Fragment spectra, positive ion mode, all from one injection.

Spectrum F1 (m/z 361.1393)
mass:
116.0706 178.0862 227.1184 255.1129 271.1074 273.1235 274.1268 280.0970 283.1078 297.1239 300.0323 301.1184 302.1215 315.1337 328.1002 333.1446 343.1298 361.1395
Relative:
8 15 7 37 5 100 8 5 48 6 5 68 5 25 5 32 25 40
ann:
[C5H10NO2+] [C10H12NO2+] [C14H15N2O+] [C15H15N2O2+] [C15H15N2O3+ (C3H6O3 lost)] [C15H17N2O3+ (C3H4O3 lost)] - [C17H14NO3+ (CH7NO3 lost)] [C16H15N2O3+ (C2H6O3 lost)] [C17H17N2O3+ (CH2O2 + H2O lost)] - [C16H17N2O4+ (C2H4O2 lost)] - [C17H19N2O4+ (CH2O2 lost)] - [C17H21N2O5+ (CO lost)] [C18H19N2O5+ (H2O lost)] [C18H21N2O6+ (precursor)]
ID: C18H21N2O6+; most likely C18H20N2O6 as [M+H]+. No structure assigned. (p = 0.95). RT = 3.5 min.
Ranked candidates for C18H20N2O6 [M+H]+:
- CC1=C(CCC(=O)O)C(=Cc2[nH]c(C=O)c(C)c2CCC(=O)O)NC1=O (in silico): 0.09
- Cc1c(-c2[nH]c(C=O)c(CCC(=O)O)c2C)[nH]c(C=O)c1CCC(=O)O (in silico): 0.03
- Cc1c(C=O)[nH]c(-c2[nH]c(C=O)c(C)c2CCC(=O)O)c1CCC(=O)O (in silico): 0.03
- none of these: 0.85

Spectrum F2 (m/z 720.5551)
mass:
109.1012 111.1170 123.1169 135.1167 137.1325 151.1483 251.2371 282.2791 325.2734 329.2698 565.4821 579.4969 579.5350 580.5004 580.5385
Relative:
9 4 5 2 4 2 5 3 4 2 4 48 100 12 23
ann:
[C8H13+] [C8H15+] [C9H15+] - [C10H17+] - [C17H31O+] - - - [C35H65O5+] [C36H67O5+] [C37H71O4+] - -
ID: Fragments are those of a phosphatidylethanolamine. Mass fits PE 34:0, C39H78NO8P, as [M+H]+. Only the total of carbons and double bonds is known. RT = 10.8 min

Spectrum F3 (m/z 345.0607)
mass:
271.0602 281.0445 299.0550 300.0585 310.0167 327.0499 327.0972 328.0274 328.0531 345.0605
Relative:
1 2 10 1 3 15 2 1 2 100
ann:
[C15H11O5+ (C2H2O3 lost)] [C16H9O5+ (CH2O2 + H2O lost)] [C16H11O6+ (CH2O2 lost)] - - [C17H11O7+ (H2O lost)] - - - [C17H13O8+ (precursor)]
ID: The ion is C17H13O8+. (p = 0.96). RT = 3.3 min.
Ranked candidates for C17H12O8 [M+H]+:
- Cc1c(C(=O)CO)c(O)cc2c1C(=O)c1c(O)cc(O)c(O)c1C2=O: 0.12
- AGN-PC-0NIH39, COc1cc(O)c2c(c1)C(=O)c1c(O)c(C)c(C(=O)O)c(O)c1C2=O: 0.04
- none of these: 0.84

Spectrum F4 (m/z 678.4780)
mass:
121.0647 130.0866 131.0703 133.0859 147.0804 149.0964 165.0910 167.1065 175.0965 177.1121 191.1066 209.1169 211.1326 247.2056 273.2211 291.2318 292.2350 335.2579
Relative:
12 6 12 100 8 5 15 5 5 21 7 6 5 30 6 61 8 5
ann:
[C8H9O+] - [C6H11O3+] [C6H13O3+] [C10H11O+] [C10H13O+] [C10H13O2+] [C10H15O2+] [C8H15O4+] [C8H17O4+] [C12H15O2+] [C12H17O3+] [C12H19O3+] [C17H27O+] [C19H29O+] [C19H31O2+] - [C21H35O3+]
ID: The ion is C35H68NO11+. Likely class: Phenol ethers. (p = 0.99). RT = 7.6 min

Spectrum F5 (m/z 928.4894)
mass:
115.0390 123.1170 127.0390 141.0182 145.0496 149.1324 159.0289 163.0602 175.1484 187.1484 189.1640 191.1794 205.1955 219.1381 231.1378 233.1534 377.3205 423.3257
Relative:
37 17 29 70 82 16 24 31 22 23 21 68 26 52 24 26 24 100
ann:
[C5H7O3+] [C9H15+] [C6H7O3+] [C6H5O4+] [C6H9O4+] [C11H17+] [C6H7O5+] [C6H11O5+] [C13H19+] [C14H19+] [C14H21+] [C14H23+] [C15H25+] [C14H19O2+] [C15H19O2+] [C15H21O2+] [C28H41+] [C29H43O2+]
ID: C46H74NO18+; most likely C46H70O18 as [M+NH4]+. No structure assigned. (p = 0.99). RT = 5.8 min

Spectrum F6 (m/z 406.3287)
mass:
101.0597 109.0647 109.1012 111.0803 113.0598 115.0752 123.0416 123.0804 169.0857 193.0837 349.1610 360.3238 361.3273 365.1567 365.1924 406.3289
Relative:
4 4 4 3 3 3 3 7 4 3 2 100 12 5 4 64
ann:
- [C7H9O+] - - - - - [C8H11O+] [C9H13O3+] - - [C22H43NNaO+ (CH2O2 lost)] - - - [C23H45NNaO3+ (precursor)]
ID: C23H45NNaO3+; most likely C23H45NO3 as [M+Na]+. No structure assigned. Another ion of the same compound would help confirm this. (p = 0.91). RT = 8.5 min

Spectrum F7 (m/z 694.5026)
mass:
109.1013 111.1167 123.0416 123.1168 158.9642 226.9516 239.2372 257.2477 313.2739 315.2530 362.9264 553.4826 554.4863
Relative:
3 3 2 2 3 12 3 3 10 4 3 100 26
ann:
- - - - - - - - [C19H37O3+] [C18H35O4+] - [C34H65O5+] -
ID: The ion is C36H73NO9P+. Likely class: Glycerophospholipids. (p = 0.92). RT = 10.8 min

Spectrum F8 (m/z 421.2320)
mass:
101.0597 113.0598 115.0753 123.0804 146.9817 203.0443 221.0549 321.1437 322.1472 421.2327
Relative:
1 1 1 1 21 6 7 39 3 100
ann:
- - - - [C2H5NaO4P+] [C6H13NaO4P+] [C6H15NaO5P+] [C12H27NaO6P+] - [C18H39NaO7P+ (precursor)]
ID: C18H39NaO7P+; most likely C18H39O7P as [M+Na]+. No structure assigned. Likely class: Organic phosphoric acids and derivatives. (p = 0.99). RT = 7.5 min.
Ranked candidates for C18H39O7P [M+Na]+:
- Tri(butoxyethyl)phosphate, CCCCOCCOP(=O)(OCCOCCCC)OCCOCCCC: 0.17
- none of these: 0.83

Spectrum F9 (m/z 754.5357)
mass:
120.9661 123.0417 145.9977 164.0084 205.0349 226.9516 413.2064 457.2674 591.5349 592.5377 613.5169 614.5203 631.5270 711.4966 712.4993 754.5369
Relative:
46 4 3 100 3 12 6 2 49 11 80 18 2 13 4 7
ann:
- [C5H8NaO2+] - [C2H8NNaO4P+] - - [C19H35NaO6P+] - - - [C38H70NaO4+] - - [C38H73NaO8P+ (C2H5N lost)] - [C40H78NNaO8P+ (precursor)]
ID: C40H78NNaO8P+; most likely C40H78NO8P as [M+Na]+. No structure assigned. Likely class: Glycerophospholipids. (p = 0.96). RT = 10.7 min

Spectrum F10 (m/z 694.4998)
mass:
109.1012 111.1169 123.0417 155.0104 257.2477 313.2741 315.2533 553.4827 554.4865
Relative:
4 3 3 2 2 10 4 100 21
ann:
- - - - - [C19H37O3+] - [C34H65O5+] -
ID: The ion is C36H73NO9P+. Likely class: Glycerophospholipids. (p = 0.92). RT = 8.5 min

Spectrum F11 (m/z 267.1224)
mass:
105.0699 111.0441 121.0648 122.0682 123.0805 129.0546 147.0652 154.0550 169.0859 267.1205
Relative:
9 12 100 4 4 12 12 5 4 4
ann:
[C8H9+] [C6H7O2+] [C8H9O+] - [C8H11O+] [C6H9O3+] [C6H11O4+] - - [C14H19O5+ (precursor)]
ID: The ion is C14H19O5+. (p = 0.99). RT = 5.9 min

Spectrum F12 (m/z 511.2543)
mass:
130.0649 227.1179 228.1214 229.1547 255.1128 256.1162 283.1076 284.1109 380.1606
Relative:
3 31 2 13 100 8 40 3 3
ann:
- [C14H15N2O+] - [C11H21N2O3+] [C15H15N2O2+] - [C16H15N2O3+] - -
ID: C27H35N4O6+; most likely C27H34N4O6 as [M+H]+. No structure assigned. (p = 0.95). RT = 4.4 min

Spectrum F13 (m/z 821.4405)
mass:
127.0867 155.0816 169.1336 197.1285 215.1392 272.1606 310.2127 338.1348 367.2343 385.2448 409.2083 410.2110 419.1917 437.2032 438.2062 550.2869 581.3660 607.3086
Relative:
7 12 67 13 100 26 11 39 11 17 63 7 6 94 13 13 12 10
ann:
[C6H11N2O+] [C7H11N2O2+] [C9H17N2O+] [C10H17N2O2+] [C10H19N2O3+] - [C16H28N3O3+] - - - - - - - - - - -
ID: C38H61N8O12+; most likely C38H60N8O12 as [M+H]+. No structure assigned. Likely class: Polypeptides. (p = 0.93). RT = 3.5 min.
Ranked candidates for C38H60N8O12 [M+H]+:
- CC(C)CC(NC(=O)C(NC(=O)C1CCCN1C(=O)C(CCC(=O)O)NC(=O)C1CCC(=O)N1)C(C)C)C(=O)NCC(=O)N1CCCC1C(=O)NC(C(=O)O)C(C)C (in silico): 0.20
- none of these: 0.80

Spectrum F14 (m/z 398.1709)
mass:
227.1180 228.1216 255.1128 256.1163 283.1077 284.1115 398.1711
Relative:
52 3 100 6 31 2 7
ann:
[C14H15N2O+] - [C15H15N2O2+] - [C16H15N2O3+] - [C21H24N3O5+ (precursor)]
ID: C21H24N3O5+; most likely C21H23N3O5 as [M+H]+. No structure assigned. Likely class: Carboxylic acids and derivatives. (p = 0.95). RT = 3.5 min

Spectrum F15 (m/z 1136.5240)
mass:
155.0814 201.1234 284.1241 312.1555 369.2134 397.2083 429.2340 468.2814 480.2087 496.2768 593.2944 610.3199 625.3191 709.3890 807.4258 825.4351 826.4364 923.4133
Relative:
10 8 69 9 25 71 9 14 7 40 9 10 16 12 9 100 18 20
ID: No annotation. RT = 3.3 min

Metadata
Organism or sample type: Streptomyces sp.
Acquired on: Q Exactive
Preparation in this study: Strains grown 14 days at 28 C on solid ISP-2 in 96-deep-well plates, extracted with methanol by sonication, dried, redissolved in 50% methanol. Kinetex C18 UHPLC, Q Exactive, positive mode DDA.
Medium: ISP-2 agar
Time: 14 days
Method: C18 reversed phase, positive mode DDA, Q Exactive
Extract: methanol
Material: culture extract
Dataset: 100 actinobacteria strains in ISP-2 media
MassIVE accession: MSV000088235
